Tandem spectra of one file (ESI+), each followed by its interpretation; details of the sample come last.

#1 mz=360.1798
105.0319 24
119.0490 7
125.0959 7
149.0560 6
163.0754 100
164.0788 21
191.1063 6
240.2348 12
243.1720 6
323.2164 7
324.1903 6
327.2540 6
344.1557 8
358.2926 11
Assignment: Composition C20H26NO5+; not identified further. Estimated probability 0.93. It comes off at 277 s.
Peak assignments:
  119.0490 C8H7O+
  125.0959 C8H13O+
  163.0754 C10H11O2+ (C10H15NO3 lost)
  191.1063 C12H15O2+ (C8H11NO3 lost)
  243.1720 C17H23O+ (C3H3NO4 lost)

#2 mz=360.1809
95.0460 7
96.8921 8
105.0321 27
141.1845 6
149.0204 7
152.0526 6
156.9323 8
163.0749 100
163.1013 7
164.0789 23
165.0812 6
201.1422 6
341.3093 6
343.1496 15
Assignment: Composition C20H26NO5+; not identified further. Estimated probability 0.92. It comes off at 482 s.
Peak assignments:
  105.0321 C7H5O+
  163.0749 C10H11O2+ (C10H15NO3 lost)

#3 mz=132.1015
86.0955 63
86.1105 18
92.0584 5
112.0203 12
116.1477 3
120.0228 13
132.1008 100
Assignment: C6H14NO2+; most likely C6H13NO2 as [M+H]+. No structure assigned. Class: Carboxylic acids and derivatives. Estimated probability 0.96. It comes off at 574 s.
Possible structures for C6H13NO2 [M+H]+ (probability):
  30% Isoleucine, CCC(C)C(N)C(=O)O
  14% Leucine, CC(C)CC(N)C(=O)O
  56% other
Peak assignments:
  86.0955 C5H12N+ (CH2O2 lost)
  132.1008 C6H14NO2+ (precursor)

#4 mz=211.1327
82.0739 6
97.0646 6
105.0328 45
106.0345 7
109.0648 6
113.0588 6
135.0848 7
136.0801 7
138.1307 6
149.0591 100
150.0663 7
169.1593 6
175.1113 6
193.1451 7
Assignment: Composition C12H19O3+; not identified further. Estimated probability 0.97. It comes off at 273 s.
Peak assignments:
  97.0646 C6H9O+ (C6H10O2 lost)
  105.0328 C7H5O+ (C5H14O2 lost)
  109.0648 C7H9O+ (C5H10O2 lost)
  113.0588 C6H9O2+ (C6H10O lost)
  149.0591 C9H9O2+ (C3H10O lost)
  175.1113 C12H15O+ (2 H2O lost)

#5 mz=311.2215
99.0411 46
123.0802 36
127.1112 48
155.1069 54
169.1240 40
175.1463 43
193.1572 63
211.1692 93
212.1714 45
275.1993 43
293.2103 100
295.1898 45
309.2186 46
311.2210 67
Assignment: Composition C18H31O4+; not identified further. Estimated probability 0.99. It comes off at 232 s.
Peak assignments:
  123.0802 C8H11O+ (C10H20O3 lost)
  127.1112 C8H15O+ (C10H16O3 lost)
  155.1069 C9H15O2+ (C9H16O2 lost)
  193.1572 C13H21O+ (C5H10O3 lost)
  211.1692 C13H23O2+ (C5H8O2 lost)
  275.1993 C18H27O2+ (2 H2O lost)
  293.2103 C18H29O3+ (H2O lost)
  295.1898 C17H27O4+ (CH4 lost)
  311.2210 C18H31O4+ (precursor)

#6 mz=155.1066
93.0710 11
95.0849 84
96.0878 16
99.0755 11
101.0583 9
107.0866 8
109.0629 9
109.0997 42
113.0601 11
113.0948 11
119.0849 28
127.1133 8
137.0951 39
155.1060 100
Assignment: Composition C9H15O2+; not identified further. May be an in-source fragment. Estimated probability 1.00. It comes off at 228 s.
Peak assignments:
  95.0849 C7H11+ (C2H4O2 lost)
  101.0583 C5H9O2+ (C4H6 lost)
  109.0997 C8H13+ (CH2O2 lost)
  113.0601 C6H9O2+ (C3H6 lost)
  113.0948 C7H13O+ (C2H2O lost)
  119.0849 C9H11+ (2 H2O lost)
  137.0951 C9H13O+ (H2O lost)
  155.1060 C9H15O2+ (precursor)

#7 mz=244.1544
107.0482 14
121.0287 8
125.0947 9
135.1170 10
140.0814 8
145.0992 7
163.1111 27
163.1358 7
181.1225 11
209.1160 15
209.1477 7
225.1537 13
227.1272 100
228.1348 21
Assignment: Composition C12H22NO4+; not identified further. Estimated probability 0.98. It comes off at 224 s.
Peak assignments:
  107.0482 C7H7O+ (C5H15NO3 lost)
  121.0287 C7H5O2+ (C5H17NO2 lost)
  125.0947 C8H13O+ (C4H9NO3 lost)
  135.1170 C10H15+ (C2H7NO4 lost)
  163.1111 C11H15O+ (CH7NO3 lost)
  181.1225 C11H17O2+ (CH5NO2 lost)
  209.1160 C12H17O3+ (H2O + NH3 lost)
  227.1272 C12H19O4+ (NH3 lost)

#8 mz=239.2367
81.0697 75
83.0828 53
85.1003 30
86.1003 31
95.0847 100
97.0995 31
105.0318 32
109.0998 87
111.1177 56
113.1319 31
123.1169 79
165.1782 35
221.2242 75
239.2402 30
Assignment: C16H31O+; most likely C16H30O as [M+H]+. No structure assigned. Estimated probability 0.90. It comes off at 465 s.
Peak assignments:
  81.0697 C6H9+ (C10H22O lost)
  85.1003 C6H13+ (C10H18O lost)
  95.0847 C7H11+ (C9H20O lost)
  109.0998 C8H13+ (C8H18O lost)
  113.1319 C8H17+ (C8H14O lost)
  123.1169 C9H15+ (C7H16O lost)
  221.2242 C16H29+ (H2O lost)

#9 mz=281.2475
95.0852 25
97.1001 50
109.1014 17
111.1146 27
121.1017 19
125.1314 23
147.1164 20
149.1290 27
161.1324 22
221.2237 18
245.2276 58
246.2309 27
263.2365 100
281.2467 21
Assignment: Composition C18H33O2+; not identified further. Class: Fatty Acyls. Estimated probability 1.00. It comes off at 370 s.
Peak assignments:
  95.0852 C7H11+ (C11H22O2 lost)
  97.1001 C7H13+ (C11H20O2 lost)
  109.1014 C8H13+ (C10H20O2 lost)
  125.1314 C9H17+ (C9H16O2 lost)
  147.1164 C11H15+ (C7H18O2 lost)
  263.2365 C18H31O+ (H2O lost)
  281.2467 C18H33O2+ (precursor)

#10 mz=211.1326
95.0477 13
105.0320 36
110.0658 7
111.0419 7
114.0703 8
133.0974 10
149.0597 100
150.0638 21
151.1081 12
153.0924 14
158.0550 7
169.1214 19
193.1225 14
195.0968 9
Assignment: Composition C12H19O3+; not identified further. Estimated probability 0.93. It comes off at 143 s.
Peak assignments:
  149.0597 C9H9O2+ (C3H10O lost)
  169.1214 C10H17O2+ (C2H2O lost)
  193.1225 C12H17O2+ (H2O lost)

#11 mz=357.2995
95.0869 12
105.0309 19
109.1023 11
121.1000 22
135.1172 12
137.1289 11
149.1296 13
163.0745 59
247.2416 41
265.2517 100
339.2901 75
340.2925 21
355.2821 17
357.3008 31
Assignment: [M+H]+ of C21H40O4. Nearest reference: MG 18:1; the fit is partial. It comes off at 446 s.
Peak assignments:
  121.1000 C9H13+
  135.1172 C10H15+
  247.2416 C18H31+ (C3H10O4 lost)
  265.2517 C18H33O+ (C3H8O3 lost)
  339.2901 C21H39O3+ (H2O lost)
  357.3008 C21H41O4+ (precursor)

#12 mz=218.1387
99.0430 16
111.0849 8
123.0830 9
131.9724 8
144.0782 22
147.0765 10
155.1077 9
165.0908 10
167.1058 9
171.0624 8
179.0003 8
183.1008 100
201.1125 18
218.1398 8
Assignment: Composition C10H20NO4+; not identified further. Estimated probability 0.99. It comes off at 120 s.
Peak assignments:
  99.0430 C5H7O2+ (C5H13NO2 lost)
  165.0908 C10H13O2+ (2 H2O + NH3 lost)
  183.1008 C10H15O3+ (H2O + NH3 lost)
  201.1125 C10H17O4+ (NH3 lost)
  218.1398 C10H20NO4+ (precursor)

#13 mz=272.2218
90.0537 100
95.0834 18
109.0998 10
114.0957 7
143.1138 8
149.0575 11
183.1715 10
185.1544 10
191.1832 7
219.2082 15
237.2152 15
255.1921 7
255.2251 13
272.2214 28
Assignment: Composition C15H30NO3+; not identified further. Class: Carboxylic acids and derivatives. Estimated probability 1.00. It comes off at 349 s.
Possible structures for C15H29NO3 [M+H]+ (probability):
  9% 2-(dodecanoylamino)propanoic acid, CCCCCCCCCCCC(=O)NC(C)C(=O)O
  4% N-Dodecanoyl-N-methylglycine, CCCCCCCCCCCC(=O)N(C)CC(=O)O
  87% other
Peak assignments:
  90.0537 C3H8NO2+ (C12H22O lost)
  109.0998 C8H13+ (C7H17NO3 lost)
  272.2214 C15H30NO3+ (precursor)

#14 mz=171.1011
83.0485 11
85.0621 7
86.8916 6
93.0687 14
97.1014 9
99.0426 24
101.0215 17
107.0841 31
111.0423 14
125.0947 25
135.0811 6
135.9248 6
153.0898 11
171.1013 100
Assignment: C9H15O3+; most likely C9H14O3 as [M+H]+. No structure assigned. Estimated probability 0.92. It comes off at 247 s.
Peak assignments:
  83.0485 C5H7O+ (C4H8O2 lost)
  93.0687 C7H9+ (C2H6O3 lost)
  97.1014 C7H13+ (C2H2O3 lost)
  99.0426 C5H7O2+ (C4H8O lost)
  107.0841 C8H11+ (CH2O2 + H2O lost)
  125.0947 C8H13O+ (CH2O2 lost)
  153.0898 C9H13O2+ (H2O lost)
  171.1013 C9H15O3+ (precursor)

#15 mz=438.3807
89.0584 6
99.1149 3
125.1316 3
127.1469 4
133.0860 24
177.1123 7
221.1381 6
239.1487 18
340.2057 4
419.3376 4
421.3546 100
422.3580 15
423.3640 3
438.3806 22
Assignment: Level 4: C24H47N5O2 | [M+H]+. It comes off at 399 s.
Peak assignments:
  239.1487 C11H19N4O2+ (C13H29N lost)
  421.3546 C24H45N4O2+ (NH3 lost)
  438.3806 C24H48N5O2+ (precursor)

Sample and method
Species: Homo sapiens
Acquired on: maXis
Preparation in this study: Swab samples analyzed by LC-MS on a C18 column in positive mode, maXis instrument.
Material: skin swab, navel
Method: C18 column, positive mode, maXis
Title: Surferbiome London
